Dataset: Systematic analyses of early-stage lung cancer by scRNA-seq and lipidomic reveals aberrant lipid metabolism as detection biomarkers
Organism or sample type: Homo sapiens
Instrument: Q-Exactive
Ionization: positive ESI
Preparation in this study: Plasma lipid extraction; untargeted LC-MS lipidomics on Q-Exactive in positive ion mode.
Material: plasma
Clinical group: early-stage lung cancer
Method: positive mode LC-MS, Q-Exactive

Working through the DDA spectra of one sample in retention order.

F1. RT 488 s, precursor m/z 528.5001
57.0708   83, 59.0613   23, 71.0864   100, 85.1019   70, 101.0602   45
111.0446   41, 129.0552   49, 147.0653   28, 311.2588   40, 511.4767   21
The ion is C32H66NO4+.

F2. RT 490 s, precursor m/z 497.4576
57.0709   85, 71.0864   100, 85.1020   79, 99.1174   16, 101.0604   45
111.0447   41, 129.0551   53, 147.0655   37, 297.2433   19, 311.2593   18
The ion is C31H61O4+.

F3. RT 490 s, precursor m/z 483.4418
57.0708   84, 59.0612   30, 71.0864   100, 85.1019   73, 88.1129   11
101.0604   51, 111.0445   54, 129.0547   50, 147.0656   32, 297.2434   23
Fragment formulas: 85.1019 C6H13+, 71.0864 C5H11+, 57.0708 C4H9+. Ion C30H59O4+, likely [M+H]+ of C30H58O4; structure open.
Structure candidates for C30H58O4 [M+H]+, most likely first: bis(10-methylundecyl) hexanedioate, CC(C)CCCCCCCCCOC(=O)CCCCC(=O)OCCCCCCCCCC(C)C, p=24%; didodecyl hexanedioate, CCCCCCCCCCCCOC(=O)CCCCC(=O)OCCCCCCCCCCCC, p=9%; bis(2-ethyldecyl) hexanedioate, CCCCCCCCC(CC)COC(=O)CCCCC(=O)OCC(CC)CCCCCCCC, p=5%; bis(2-butyloctyl) hexanedioate, CCCCCCC(CCCC)COC(=O)CCCCC(=O)OCC(CCCC)CCCCCC, p=4%; other, p=58%

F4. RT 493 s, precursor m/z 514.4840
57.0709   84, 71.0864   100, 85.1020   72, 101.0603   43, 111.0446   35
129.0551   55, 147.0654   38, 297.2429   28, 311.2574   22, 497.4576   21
The ion is C31H64NO4+.

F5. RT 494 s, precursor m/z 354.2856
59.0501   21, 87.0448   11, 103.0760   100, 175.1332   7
Ion C17H40NO6+, likely [M+NH4]+ of C17H36O6; structure open.
Structure candidates for C17H36O6 [M+NH4]+, most likely first: CCCCOCCOCCOCOCCOCCOCCCC, p=42%; other, p=58%

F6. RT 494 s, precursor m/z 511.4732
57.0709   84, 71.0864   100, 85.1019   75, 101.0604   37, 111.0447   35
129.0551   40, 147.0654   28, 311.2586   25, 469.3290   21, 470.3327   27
The ion is C32H63O4+.

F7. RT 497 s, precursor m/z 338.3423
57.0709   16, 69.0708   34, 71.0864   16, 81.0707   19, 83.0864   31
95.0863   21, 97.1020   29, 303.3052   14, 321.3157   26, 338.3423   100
Assigned ions: 321.3157 C22H41O+, 97.1020 C7H13+, 83.0864 C6H11+, 69.0708 C5H9+. The ion is C22H44NO+. Class: Fatty Acyls.

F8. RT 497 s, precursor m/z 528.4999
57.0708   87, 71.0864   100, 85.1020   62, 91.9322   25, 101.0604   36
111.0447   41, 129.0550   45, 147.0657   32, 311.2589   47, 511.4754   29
Fragments: 85.1020 C6H13+, 71.0864 C5H11+, 57.0708 C4H9+. The ion is C32H66NO4+.

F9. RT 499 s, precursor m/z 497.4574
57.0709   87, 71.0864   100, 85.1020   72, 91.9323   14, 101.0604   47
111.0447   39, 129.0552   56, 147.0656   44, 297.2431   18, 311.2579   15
Fragments: 129.0552 C6H9O3+, 85.1020 C6H13+, 71.0864 C5H11+, 57.0709 C4H9+. The ion is C31H61O4+. Class: Fatty Acyls.

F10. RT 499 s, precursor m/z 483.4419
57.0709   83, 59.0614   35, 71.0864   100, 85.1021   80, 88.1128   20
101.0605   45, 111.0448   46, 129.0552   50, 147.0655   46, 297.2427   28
Main product ions: 129.0552 C6H9O3+, 85.1021 C6H13+, 71.0864 C5H11+, 57.0709 C4H9+. Ion C30H59O4+, likely [M+H]+ of C30H58O4; structure open. Class: Fatty Acyls.
Structure candidates for C30H58O4 [M+H]+, most likely first: bis(10-methylundecyl) hexanedioate, CC(C)CCCCCCCCCOC(=O)CCCCC(=O)OCCCCCCCCCC(C)C, p=24%; didodecyl hexanedioate, CCCCCCCCCCCCOC(=O)CCCCC(=O)OCCCCCCCCCCCC, p=9%; bis(2-ethyldecyl) hexanedioate, CCCCCCCCC(CC)COC(=O)CCCCC(=O)OCC(CC)CCCCCCCC, p=5%; bis(2-butyloctyl) hexanedioate, CCCCCCC(CCCC)COC(=O)CCCCC(=O)OCC(CCCC)CCCCCC, p=4%; other, p=58%

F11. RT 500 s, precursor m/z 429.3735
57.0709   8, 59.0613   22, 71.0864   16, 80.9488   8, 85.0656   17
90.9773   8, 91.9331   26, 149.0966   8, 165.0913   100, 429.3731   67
The ion is C29H49O2+.
Structure candidates for C29H48O2 [M+H]+, most likely first: Cc1c(C)c2c(c(C)c1O)CCC(C)(C=CCC(C)CCCC(C)CCCC(C)C)O2, p=30%; Cc1c(C)c2c(c(C)c1O)CCC(C)(CCCC(C)CCCC(C)CCC1CC1C)O2, p=4%; C=C(C)C(CCC(C)CCCC(C)C)CCC1(C)CCc2c(C)c(O)c(C)c(C)c2O1, p=3%; other, p=63%

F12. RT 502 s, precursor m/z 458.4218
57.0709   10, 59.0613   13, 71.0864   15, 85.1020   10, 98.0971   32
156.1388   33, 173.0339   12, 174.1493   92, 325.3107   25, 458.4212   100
The ion is C27H56NO4+.
Structure candidates for C27H55NO4 [M+H]+, most likely first: CCCCCCCCCCCCCCCCCC(=O)OC(C)CN(CC(C)O)CC(C)O (in silico), p=12%; other, p=88%

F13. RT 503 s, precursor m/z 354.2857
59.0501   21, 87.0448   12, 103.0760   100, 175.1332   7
Peaks explained: 103.0760 C5H11O2+, 87.0448 C4H7O2+, 59.0501 C3H7O+. Ion C17H40NO6+, likely [M+NH4]+ of C17H36O6; structure open.
Structure candidates for C17H36O6 [M+NH4]+, most likely first: CCCCOCCOCCOCOCCOCCOCCCC, p=42%; other, p=58%

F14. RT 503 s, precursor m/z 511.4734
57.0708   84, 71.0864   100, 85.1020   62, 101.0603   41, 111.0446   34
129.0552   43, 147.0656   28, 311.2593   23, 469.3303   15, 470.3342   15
The ion is C32H63O4+.

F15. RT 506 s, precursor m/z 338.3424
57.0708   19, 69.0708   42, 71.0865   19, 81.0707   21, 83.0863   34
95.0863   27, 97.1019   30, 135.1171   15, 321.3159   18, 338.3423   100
Peaks explained: 97.1019 C7H13+, 95.0863 C7H11+, 83.0863 C6H11+, 69.0708 C5H9+. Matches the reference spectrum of FA 22:1 amide: C22H43NO, ion [M+H]+.

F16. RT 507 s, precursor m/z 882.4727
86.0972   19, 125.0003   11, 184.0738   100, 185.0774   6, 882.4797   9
No annotation.

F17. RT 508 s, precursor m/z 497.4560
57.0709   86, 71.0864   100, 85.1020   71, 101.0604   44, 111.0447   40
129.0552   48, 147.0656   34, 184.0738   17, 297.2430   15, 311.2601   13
The ion is C31H61O4+.

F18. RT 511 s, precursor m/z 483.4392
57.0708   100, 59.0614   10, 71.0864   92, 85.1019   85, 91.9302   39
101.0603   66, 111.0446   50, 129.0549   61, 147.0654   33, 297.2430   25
Ion C30H59O4+, likely [M+H]+ of C30H58O4; structure open.
Structure candidates for C30H58O4 [M+H]+, most likely first: bis(10-methylundecyl) hexanedioate, CC(C)CCCCCCCCCOC(=O)CCCCC(=O)OCCCCCCCCCC(C)C, p=24%; didodecyl hexanedioate, CCCCCCCCCCCCOC(=O)CCCCC(=O)OCCCCCCCCCCCC, p=9%; bis(2-ethyldecyl) hexanedioate, CCCCCCCCC(CC)COC(=O)CCCCC(=O)OCC(CC)CCCCCCCC, p=5%; bis(2-butyloctyl) hexanedioate, CCCCCCC(CCCC)COC(=O)CCCCC(=O)OCC(CCCC)CCCCCC, p=4%; other, p=58%

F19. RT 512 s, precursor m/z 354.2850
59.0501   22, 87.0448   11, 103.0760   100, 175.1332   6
Fragments: 175.1332 C9H19O3+, 103.0760 C5H11O2+, 87.0448 C4H7O2+, 59.0501 C3H7O+. Ion C17H40NO6+, likely [M+NH4]+ of C17H36O6; structure open.
Structure candidates for C17H36O6 [M+NH4]+, most likely first: CCCCOCCOCCOCOCCOCCOCCCC, p=42%; other, p=58%

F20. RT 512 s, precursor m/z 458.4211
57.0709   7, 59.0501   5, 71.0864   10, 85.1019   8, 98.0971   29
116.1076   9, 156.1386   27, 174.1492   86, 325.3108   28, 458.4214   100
Fragment formulas: 325.3108 C21H41O2+, 174.1492 C9H20NO2+, 98.0971 C6H12N+. The ion is C27H56NO4+.

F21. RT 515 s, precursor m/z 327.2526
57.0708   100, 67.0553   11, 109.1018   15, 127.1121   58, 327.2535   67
The ion is C19H35O4+. May be an in-source fragment.

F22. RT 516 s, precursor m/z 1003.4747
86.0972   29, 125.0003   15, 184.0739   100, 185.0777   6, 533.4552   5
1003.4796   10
Unknown.

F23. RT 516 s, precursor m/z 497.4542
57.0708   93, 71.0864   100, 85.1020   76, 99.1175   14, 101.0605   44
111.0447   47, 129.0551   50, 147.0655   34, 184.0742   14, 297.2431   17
The ion is C31H61O4+.

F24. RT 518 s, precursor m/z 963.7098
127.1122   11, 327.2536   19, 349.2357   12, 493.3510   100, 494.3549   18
The ion is C54H100NaO12+.

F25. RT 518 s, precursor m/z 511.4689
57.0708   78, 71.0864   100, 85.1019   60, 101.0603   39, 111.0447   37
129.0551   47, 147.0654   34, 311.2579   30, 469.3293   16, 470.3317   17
Assigned ions: 71.0864 C5H11+, 57.0708 C4H9+. The ion is C32H63O4+. Class: Fatty Acyls.

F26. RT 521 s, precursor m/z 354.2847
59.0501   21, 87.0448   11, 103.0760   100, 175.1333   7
Ion C17H40NO6+, likely [M+NH4]+ of C17H36O6; structure open.
Structure candidates for C17H36O6 [M+NH4]+, most likely first: CCCCOCCOCCOCOCCOCCOCCCC, p=42%; other, p=58%

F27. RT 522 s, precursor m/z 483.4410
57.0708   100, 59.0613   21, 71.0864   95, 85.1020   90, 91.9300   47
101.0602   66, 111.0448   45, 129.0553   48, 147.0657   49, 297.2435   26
Ion C30H59O4+, likely [M+H]+ of C30H58O4; structure open.
Structure candidates for C30H58O4 [M+H]+, most likely first: bis(10-methylundecyl) hexanedioate, CC(C)CCCCCCCCCOC(=O)CCCCC(=O)OCCCCCCCCCC(C)C, p=24%; didodecyl hexanedioate, CCCCCCCCCCCCOC(=O)CCCCC(=O)OCCCCCCCCCCCC, p=9%; bis(2-ethyldecyl) hexanedioate, CCCCCCCCC(CC)COC(=O)CCCCC(=O)OCC(CC)CCCCCCCC, p=5%; bis(2-butyloctyl) hexanedioate, CCCCCCC(CCCC)COC(=O)CCCCC(=O)OCC(CCCC)CCCCCC, p=4%; other, p=58%

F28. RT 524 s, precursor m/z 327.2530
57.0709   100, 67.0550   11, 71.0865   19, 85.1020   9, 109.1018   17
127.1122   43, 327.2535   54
Fragments: 127.1122 C8H15O+, 57.0709 C4H9+. The ion is C19H35O4+. May be an in-source fragment.

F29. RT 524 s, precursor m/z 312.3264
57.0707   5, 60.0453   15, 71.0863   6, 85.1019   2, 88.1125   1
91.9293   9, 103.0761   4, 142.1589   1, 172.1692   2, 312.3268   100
Ion C20H42NO+, likely [M+H]+ of C20H41NO; structure open.
Structure candidates for C20H41NO [M+H]+, most likely first: N-octadecylacetamide, CCCCCCCCCCCCCCCCCCNC(C)=O, p=54%; other, p=46%

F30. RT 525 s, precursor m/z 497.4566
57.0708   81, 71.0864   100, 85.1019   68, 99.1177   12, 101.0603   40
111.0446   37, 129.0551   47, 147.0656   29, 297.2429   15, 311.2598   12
The ion is C31H61O4+. Class: Fatty Acyls.

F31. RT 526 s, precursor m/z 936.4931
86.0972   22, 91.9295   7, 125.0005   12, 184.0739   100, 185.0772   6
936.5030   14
No annotation.

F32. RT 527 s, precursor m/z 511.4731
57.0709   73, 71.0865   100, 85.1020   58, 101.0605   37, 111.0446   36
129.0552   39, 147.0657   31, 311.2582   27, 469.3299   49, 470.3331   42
The ion is C32H63O4+.

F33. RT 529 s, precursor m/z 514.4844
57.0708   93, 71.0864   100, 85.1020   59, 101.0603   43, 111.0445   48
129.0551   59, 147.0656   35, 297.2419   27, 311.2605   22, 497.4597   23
Main product ions: 85.1020 C6H13+, 71.0864 C5H11+, 57.0708 C4H9+. The ion is C31H64NO4+.

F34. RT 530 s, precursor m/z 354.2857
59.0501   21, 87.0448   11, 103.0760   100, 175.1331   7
Fragments: 175.1331 C9H19O3+, 103.0760 C5H11O2+, 87.0448 C4H7O2+, 59.0501 C3H7O+. Ion C17H40NO6+, likely [M+NH4]+ of C17H36O6; structure open.
Structure candidates for C17H36O6 [M+NH4]+, most likely first: CCCCOCCOCCOCOCCOCCOCCCC, p=42%; other, p=58%

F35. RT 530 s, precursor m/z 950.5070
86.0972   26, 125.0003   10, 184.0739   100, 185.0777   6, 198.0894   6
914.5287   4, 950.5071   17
Unassigned.

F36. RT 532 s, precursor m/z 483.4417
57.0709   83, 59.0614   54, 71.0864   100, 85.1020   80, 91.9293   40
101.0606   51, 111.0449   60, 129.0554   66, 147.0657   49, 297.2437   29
Ion C30H59O4+, likely [M+H]+ of C30H58O4; structure open. Class: Fatty Acyls.
Structure candidates for C30H58O4 [M+H]+, most likely first: bis(10-methylundecyl) hexanedioate, CC(C)CCCCCCCCCOC(=O)CCCCC(=O)OCCCCCCCCCC(C)C, p=24%; didodecyl hexanedioate, CCCCCCCCCCCCOC(=O)CCCCC(=O)OCCCCCCCCCCCC, p=9%; bis(2-ethyldecyl) hexanedioate, CCCCCCCCC(CC)COC(=O)CCCCC(=O)OCC(CC)CCCCCCCC, p=5%; bis(2-butyloctyl) hexanedioate, CCCCCCC(CCCC)COC(=O)CCCCC(=O)OCC(CCCC)CCCCCC, p=4%; other, p=58%

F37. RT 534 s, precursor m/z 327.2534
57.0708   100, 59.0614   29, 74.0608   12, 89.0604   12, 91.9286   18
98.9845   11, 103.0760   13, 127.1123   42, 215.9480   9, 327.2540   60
The ion is C19H35O4+. May be an in-source fragment.

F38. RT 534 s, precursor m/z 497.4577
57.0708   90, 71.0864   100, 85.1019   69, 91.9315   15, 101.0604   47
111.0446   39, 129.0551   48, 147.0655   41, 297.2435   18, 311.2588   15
Main product ions: 71.0864 C5H11+, 57.0708 C4H9+. The ion is C31H61O4+.
